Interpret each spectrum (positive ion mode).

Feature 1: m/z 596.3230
542.2906 100
148.0050 66
524.2818 35
560.3036 35
543.2906 30 C26H48NaO8S+ (C3H3N lost)
578.3094 25 C29H49NNaO7S+ (H2O lost)
389.2759 22
596.3207 19 C29H51NNaO8S+ precursor
525.2850 12
407.2891 11
544.2895 9
561.3076 9
390.2876 9
579.3101 8
425.3026 7
443.3158 6
173.9791 5
526.2794 5
522.3052 5
562.3058 4
Result: [M+Na]+ of C29H51NO8S; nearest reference CC(CCC(O)C(C)C(=O)NCCS(=O)(=O)O)C1CCC2C3C(O)CC4CC(O)CCC4(C)C3CC(O)C12C, or a close isomer. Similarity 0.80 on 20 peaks. Observed at 278 s.

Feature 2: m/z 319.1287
241.0983 100 C14H13N2O2+ (C2H6O3 lost)
226.0744 43
256.0979 38 C15H14NO3+ (CH5NO2 lost)
213.1028 22 C13H13N2O+
283.1075 22 C16H15N2O3+ (2 H2O lost)
240.0910 19
255.1144 17 C15H15N2O2+ (CH2O2 + H2O lost)
242.0999 16
229.0999 13
227.1158 12 C14H15N2O+ (C2H4O4 lost)
198.0795 10
212.0980 9
227.0810 7 C13H11N2O2+ (C3H8O3 lost)
257.0958 7
228.0992 6
214.1072 6
225.0684 5
199.1002 4
210.0947 4
284.1105 4
Result: Likely formula C16H18N2O5 ([M+H]+, ion C16H19N2O5+). Observed at 199 s.
Possible structures for C16H18N2O5 [M+H]+ (probability): C=CC1=C(C)C(O)(C=C2NC(=O)C(CCC(=O)O)=C2C)NC1=O, p=0.10; C=CC1=C(C)C(=O)NC1(O)C=C1NC(=O)C(CCC(=O)O)=C1C, p=0.08; C=CC1=C(C)C(=O)NC1=CC1(O)NC(=O)C(CCC(=O)O)=C1C, p=0.05; not listed, p=0.77

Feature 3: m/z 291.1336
273.1238 100 C15H17N2O3+ (H2O lost)
227.1185 43 C14H15N2O+ (CH2O2 + H2O lost)
245.1286 26 C14H17N2O2+ (CH2O2 lost)
199.1263 17
274.1188 14
214.1075 13 C10H16NO4+ (C5H3N lost)
228.1210 11
291.1342 9 C15H19N2O4+ precursor
186.1171 8
200.1102 6
187.1030 4
229.1359 4
Result: Likely formula C15H18N2O4 ([M+H]+, ion C15H19N2O4+). Observed at 89 s.

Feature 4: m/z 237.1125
145.1010 100 C11H13+ (C2H4O4 lost)
131.0849 79 C10H11+
173.0969 69 C12H13O+ (CH2O2 + H2O lost)
159.0816 38 C11H11O+ (C2H6O3 lost)
117.0700 36 C9H9+
107.0866 35 C8H11+
105.0704 33 C8H9+
177.0953 30
158.0671 26
130.0789 25
145.0659 24 C10H9O+ (C3H8O3 lost)
131.0513 24
146.1058 23
115.0514 20
191.1055 19 C12H15O2+ (CH2O2 lost)
128.0625 19
201.0939 19
107.0493 19 C7H7O+
144.0570 19
118.0745 14
135.0432 14 C8H7O2+
146.0688 12
149.0911 12
154.0500 11
119.0845 11 C9H11+
129.0508 10
175.1180 10
191.0425 10
167.0550 10
174.0936 10
103.0566 9
143.0856 9 C11H11+ (C2H6O4 lost)
175.0703 9
147.0839 9
157.0690 9
147.1162 8 C11H15+ (C2H2O4 lost)
Result: Likely formula C13H16O4 ([M+H]+, ion C13H17O4+). Observed at 204 s.

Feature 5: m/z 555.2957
475.3381 100 C27H48NaO5+ (SO3 lost)
476.3432 32
457.3275 27 C27H46NaO4+ (H2O4S lost)
458.3340 7
439.3186 6 C24H48NaO3S+
477.3439 4
Result: Composition C27H48NaO8S+; not identified further. Likely class: Steroids and steroid derivatives. Observed at 285 s.

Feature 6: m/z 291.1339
273.1214 100 C15H17N2O3+ (H2O lost)
227.1173 43 C14H15N2O+ (CH2O2 + H2O lost)
245.1267 29 C14H17N2O2+ (CH2O2 lost)
214.1082 20 C10H16NO4+ (C5H3N lost)
274.1234 19
291.1321 19 C15H19N2O4+ precursor
199.1258 16
186.1151 15
246.1311 10
228.1171 8
200.1148 6
255.1098 6
185.1070 5 C12H13N2+
218.1083 4
172.0991 4
246.1032 4
Result: Likely formula C15H18N2O4 ([M+H]+, ion C15H19N2O4+). Observed at 106 s.

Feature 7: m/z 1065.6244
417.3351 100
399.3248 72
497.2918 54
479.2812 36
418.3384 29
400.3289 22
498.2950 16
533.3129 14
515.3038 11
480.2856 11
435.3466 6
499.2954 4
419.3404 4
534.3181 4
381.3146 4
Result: Composition C54H97O16S2+; not identified further. Likely class: Steroids and steroid derivatives. Observed at 284 s.
Possible structures for C27H48O8S [2M+H]+ (probability): 5b-Cyprinol sulfate, CC(CCCC(CO)COS(=O)(=O)O)C1CCC2C3C(O)CC4CC(O)CCC4(C)C3CC(O)C12C, p=0.24; CC(CCCC(CO)COS(=O)(=O)O)C1CCC2C3C(O)CC4CC(O)CCC4(C)C3C(O)CC12C, p=0.07; CC(CCCC(C)(O)COS(=O)(=O)O)C1CCC2C3C(O)CC4CC(O)CCC4(C)C3CC(O)C12C, p=0.03; not listed, p=0.66

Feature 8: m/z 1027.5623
496.2716 100
514.2841 64
478.2643 56
515.2885 25
460.2542 24
497.2731 23
479.2656 21
335.2447 13
480.2698 8
353.2433 7
516.2907 6
498.2849 6
496.1469 6
498.2526 6
536.2712 5
461.2299 5
336.2430 5
378.1768 5
354.2625 5 C20H36NO4+
371.2563 5
558.2571 5
Result: Composition C52H87N2O14S2+; not identified further. Observed at 241 s.

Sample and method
Source given for the study: animalia
MS platform: maXis
Preparation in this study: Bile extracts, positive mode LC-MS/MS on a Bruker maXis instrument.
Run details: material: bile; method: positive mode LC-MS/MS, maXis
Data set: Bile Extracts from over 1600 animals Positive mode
Tags: Bile Acids, Animals, Bile Salts
Repository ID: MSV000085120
